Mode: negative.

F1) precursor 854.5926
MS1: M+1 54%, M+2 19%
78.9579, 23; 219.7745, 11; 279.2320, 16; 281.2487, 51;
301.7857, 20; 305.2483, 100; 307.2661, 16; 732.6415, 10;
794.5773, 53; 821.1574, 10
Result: C47H85NO10P-; most likely C46H84NO8P as [M+HCOO]-. No structure assigned. Class: Glycerophospholipids. Confidence 0.94. Observed at 336 s. Collision energy 40.
Peaks:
  279.2320 C18H31O2-
  281.2487 C18H33O2-
  305.2483 C20H33O2-

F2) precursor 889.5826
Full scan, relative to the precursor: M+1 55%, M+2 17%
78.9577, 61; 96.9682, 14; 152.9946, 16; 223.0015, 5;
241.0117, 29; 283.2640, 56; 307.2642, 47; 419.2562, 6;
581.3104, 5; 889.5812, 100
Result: Fragments are those of a phosphatidylinositol. Mass fits PI 18:0_20:2, C47H87O13P, as [M-H]-. Observed at 336 s. Collision energy 40.
Peaks:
  223.0015 C6H8O7P-
  241.0117 C6H10O8P-
  283.2640 C18H35O2-
  307.2642 C20H35O2-
  419.2562 C21H40O6P-
  581.3104 C27H50O11P-
  889.5812 C47H86O13P- precursor

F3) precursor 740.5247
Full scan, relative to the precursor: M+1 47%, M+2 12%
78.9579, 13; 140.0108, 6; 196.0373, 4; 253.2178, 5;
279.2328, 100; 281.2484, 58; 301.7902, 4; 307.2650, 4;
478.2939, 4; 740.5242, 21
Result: Level 3: PE 18:1_18:2 | C41H76NO8P | [M-H]-. Observed at 337 s. Collision energy 40.
Peaks:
  140.0108 C2H7NO4P-
  253.2178 C16H29O2-
  279.2328 C18H31O2-
  281.2484 C18H33O2-
  478.2939 C23H45NO7P-
  740.5242 C41H75NO8P- precursor

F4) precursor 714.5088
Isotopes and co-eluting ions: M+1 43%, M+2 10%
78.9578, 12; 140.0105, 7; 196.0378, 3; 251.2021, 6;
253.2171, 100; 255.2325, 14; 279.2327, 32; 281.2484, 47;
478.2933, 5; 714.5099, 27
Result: phosphatidylethanolamine; PE 16:1_18:1; C39H74NO8P; [M-H]-. Observed at 337 s. Collision energy 40.
Peaks:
  251.2021 C16H27O2-
  253.2171 C16H29O2-
  255.2325 C16H31O2-
  279.2327 C18H31O2-
  281.2484 C18H33O2-
  478.2933 C23H45NO7P-
  714.5099 C39H73NO8P- precursor

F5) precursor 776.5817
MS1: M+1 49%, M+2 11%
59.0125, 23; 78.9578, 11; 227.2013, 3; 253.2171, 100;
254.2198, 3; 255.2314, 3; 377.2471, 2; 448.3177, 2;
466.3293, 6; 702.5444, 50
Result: C42H83NO9P-; most likely C40H80NO7P as [M+CH3COO]-. No structure assigned. Class: Glycerophospholipids. Confidence 1.00. Observed at 337 s. Collision energy 40.
Peaks:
  253.2171 C16H29O2-
  466.3293 C23H49NO6P-
  702.5444 C39H77NO7P-

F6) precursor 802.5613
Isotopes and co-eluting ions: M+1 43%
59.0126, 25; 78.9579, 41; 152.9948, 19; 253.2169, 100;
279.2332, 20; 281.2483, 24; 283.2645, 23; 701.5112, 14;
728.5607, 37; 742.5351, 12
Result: phosphatidylcholine; PC 34:2; C42H80NO8P; [M+HCOO]-. Observed at 337 s. Collision energy 40.
Peaks:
  152.9948 C3H6O5P-
  253.2169 C16H29O2-
  279.2332 C18H31O2-
  281.2483 C18H33O2-
  283.2645 C18H35O2-
  701.5112 C39H74O8P-
  728.5607 C41H79NO7P-

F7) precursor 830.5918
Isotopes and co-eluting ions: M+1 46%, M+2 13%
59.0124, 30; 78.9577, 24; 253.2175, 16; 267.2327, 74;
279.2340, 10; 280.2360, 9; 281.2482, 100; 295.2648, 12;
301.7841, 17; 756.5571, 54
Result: [M+CH3COO]- of PC 17:1_18:1, C43H82NO8P (rule-based lipid annotation). Observed at 338 s. Collision energy 40.
Peaks:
  253.2175 C16H29O2-
  267.2327 C17H31O2-
  281.2482 C18H33O2-
  295.2648 C19H35O2-

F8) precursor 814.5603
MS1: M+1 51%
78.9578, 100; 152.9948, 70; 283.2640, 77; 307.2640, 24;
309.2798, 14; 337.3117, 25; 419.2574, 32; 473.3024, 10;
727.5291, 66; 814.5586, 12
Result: Level 3: PS 38:2 | C44H82NO10P | [M-H]-. Observed at 339 s. Collision energy 40.
Peaks:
  152.9948 C3H6O5P-
  283.2640 C18H35O2-
  307.2640 C20H35O2-
  309.2798 C20H37O2-
  337.3117 C22H41O2-
  473.3024 C25H46O6P-
  727.5291 C41H76O8P-
  814.5586 C44H81NO10P- precursor

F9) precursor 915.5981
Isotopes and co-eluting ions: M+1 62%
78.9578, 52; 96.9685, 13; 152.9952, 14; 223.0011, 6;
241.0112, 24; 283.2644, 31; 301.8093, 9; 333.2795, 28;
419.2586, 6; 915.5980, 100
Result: Fragments are those of a phosphatidylinositol. Mass fits PI 18:0_22:3, C49H89O13P, as [M-H]-. Observed at 339 s. Collision energy 40.
Peaks:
  96.9685 H2O4P-
  152.9952 C3H6O5P-
  223.0011 C6H8O7P-
  241.0112 C6H10O8P-
  283.2644 C18H35O2-
  333.2795 C22H37O2-
  419.2586 C28H35O3-
  915.5980 C49H88O13P- precursor

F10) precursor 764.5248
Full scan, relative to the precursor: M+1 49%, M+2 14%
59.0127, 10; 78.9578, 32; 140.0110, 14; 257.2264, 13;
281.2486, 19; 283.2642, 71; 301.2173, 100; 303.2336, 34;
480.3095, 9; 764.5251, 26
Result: [M-H]- of PE 18:0_20:5, C43H76NO8P (rule-based lipid annotation). Observed at 339 s. Collision energy 40.
Peaks:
  140.0110 C2H7NO4P-
  257.2264 C19H29-
  281.2486 C18H33O2-
  283.2642 C18H35O2-
  301.2173 C20H29O2-
  480.3095 C23H47NO7P-
  764.5251 C43H75NO8P- precursor

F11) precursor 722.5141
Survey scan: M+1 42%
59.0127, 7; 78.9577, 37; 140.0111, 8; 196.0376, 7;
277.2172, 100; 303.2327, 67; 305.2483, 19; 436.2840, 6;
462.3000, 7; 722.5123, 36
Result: C41H73NO7P-; most likely C41H74NO7P as [M-H]-. No structure assigned. Class: Glycerophospholipids. Confidence 0.99. Observed at 339 s. Collision energy 40.
Peaks:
  140.0111 C2H7NO4P-
  196.0376 C5H11NO5P-
  277.2172 C18H29O2-
  303.2327 C20H31O2-
  305.2483 C20H33O2-
  436.2840 C21H43NO6P-
  722.5123 C41H73NO7P- precursor

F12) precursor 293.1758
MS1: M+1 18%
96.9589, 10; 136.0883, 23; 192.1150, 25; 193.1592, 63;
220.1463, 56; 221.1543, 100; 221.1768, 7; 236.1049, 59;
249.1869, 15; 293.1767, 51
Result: Level 4: C17H25O4-. Observed at 341 s. Collision energy 40.
Peaks:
  136.0883 C9H12O-•
  192.1150 C12H16O2-•
  193.1592 C13H21O-
  220.1463 C14H20O2-•
  221.1543 C14H21O2-
  236.1049 C13H16O4-•
  293.1767 C17H25O4- precursor

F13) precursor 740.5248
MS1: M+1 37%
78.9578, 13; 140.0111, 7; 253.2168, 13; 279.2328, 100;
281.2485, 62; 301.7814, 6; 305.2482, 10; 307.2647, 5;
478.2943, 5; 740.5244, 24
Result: Head-group and chain ions give phosphatidylethanolamine: PE 18:1_18:2, C41H76NO8P, [M-H]-. Observed at 341 s. Collision energy 40.
Peaks:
  140.0111 C2H7NO4P-
  253.2168 C16H29O2-
  279.2328 C18H31O2-
  281.2485 C18H33O2-
  305.2482 C20H33O2-
  307.2647 C20H35O2-
  478.2943 C23H45NO7P-
  740.5244 C41H75NO8P- precursor

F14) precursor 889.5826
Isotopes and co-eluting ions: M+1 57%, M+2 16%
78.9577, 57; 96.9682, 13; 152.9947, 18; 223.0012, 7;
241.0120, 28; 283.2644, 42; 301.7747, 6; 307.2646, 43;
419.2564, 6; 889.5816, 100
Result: Level 3: PI 18:0_20:2 | C47H87O13P | [M-H]-. Observed at 341 s. Collision energy 40.
Peaks:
  152.9947 C3H6O5P-
  223.0012 C6H8O7P-
  241.0120 C6H10O8P-
  283.2644 C18H35O2-
  307.2646 C20H35O2-
  419.2564 C21H40O6P-
  889.5816 C47H86O13P- precursor

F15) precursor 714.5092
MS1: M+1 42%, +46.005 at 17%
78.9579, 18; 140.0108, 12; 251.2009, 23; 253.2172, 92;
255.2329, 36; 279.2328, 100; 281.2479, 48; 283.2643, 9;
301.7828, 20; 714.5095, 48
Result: PE 34:2, C39H74NO8P, [M-H]-; phosphatidylethanolamine by its class-specific fragments. Observed at 341 s. Collision energy 40.
Peaks:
  140.0108 C2H7NO4P-
  251.2009 C16H27O2-
  253.2172 C16H29O2-
  255.2329 C16H31O2-
  279.2328 C18H31O2-
  281.2479 C18H33O2-
  283.2643 C18H35O2-
  714.5095 C39H73NO8P- precursor

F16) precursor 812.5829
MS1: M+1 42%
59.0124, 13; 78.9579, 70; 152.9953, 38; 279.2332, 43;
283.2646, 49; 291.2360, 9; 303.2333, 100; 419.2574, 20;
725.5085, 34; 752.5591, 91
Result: C45H83NO9P-; most likely C44H82NO7P as [M+HCOO]-. No structure assigned. Class: Glycerophospholipids. Confidence 0.93. Observed at 342 s. Collision energy 40.
Peaks:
  152.9953 C3H6O5P-
  279.2332 C18H31O2-
  283.2646 C18H35O2-
  303.2333 C20H31O2-
  752.5591 C43H79NO7P-

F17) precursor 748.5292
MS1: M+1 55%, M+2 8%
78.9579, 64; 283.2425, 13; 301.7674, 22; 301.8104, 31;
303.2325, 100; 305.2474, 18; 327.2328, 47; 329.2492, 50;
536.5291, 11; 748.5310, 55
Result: C43H75NO7P-; most likely C43H76NO7P as [M-H]-. No structure assigned. Class: Glycerophospholipids. Confidence 0.95. Observed at 343 s. Collision energy 40.
Peaks:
  283.2425 C21H31-
  303.2325 C20H31O2-
  305.2474 C20H33O2-
  327.2328 C22H31O2-
  748.5310 C43H75NO7P- precursor

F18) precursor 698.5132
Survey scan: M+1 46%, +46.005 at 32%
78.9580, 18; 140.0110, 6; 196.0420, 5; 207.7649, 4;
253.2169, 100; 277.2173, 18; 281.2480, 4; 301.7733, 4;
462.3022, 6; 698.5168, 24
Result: Lipid PE O-34:3 (C39H74NO7P, [M-H]-); chains and positions are not fixed. Confidence 0.95. Observed at 343 s. Collision energy 40.
Peaks:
  78.9580 O3P-
  140.0110 C2H7NO4P-
  253.2169 C16H29O2-
  277.2173 C18H29O2-
  281.2480 C18H33O2-
  698.5168 C39H73NO7P- precursor

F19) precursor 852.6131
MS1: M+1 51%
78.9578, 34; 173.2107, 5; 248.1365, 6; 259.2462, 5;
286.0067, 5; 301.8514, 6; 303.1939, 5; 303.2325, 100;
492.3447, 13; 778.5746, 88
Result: C48H87NO9P-; most likely C46H84NO7P as [M+CH3COO]-. No structure assigned. Class: Glycerophospholipids. Confidence 0.93. Observed at 344 s. Collision energy 40.
Peaks:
  303.2325 C20H31O2-
  492.3447 C25H51NO6P-
  778.5746 C45H81NO7P-

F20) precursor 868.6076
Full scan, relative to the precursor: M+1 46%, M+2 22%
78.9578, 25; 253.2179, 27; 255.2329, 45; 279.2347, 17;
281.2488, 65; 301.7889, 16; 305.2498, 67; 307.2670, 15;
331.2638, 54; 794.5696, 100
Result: Fragments are those of a phosphatidylcholine. Mass fits PC 38:4, C46H84NO8P, as [M+CH3COO]-. Observed at 344 s. Collision energy 40.
Peaks:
  253.2179 C16H29O2-
  255.2329 C16H31O2-
  281.2488 C18H33O2-
  331.2638 C22H35O2-
  794.5696 C45H81NO8P-

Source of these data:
Organism: Homo sapiens; Rickettsia parkeri
MS platform: Thermo Q Exactive HF hybrid Orbitrap
Treatment: Rickettsia parkeri infection
Material: A549 cells
Strain: A549
Time: 4 days
Title: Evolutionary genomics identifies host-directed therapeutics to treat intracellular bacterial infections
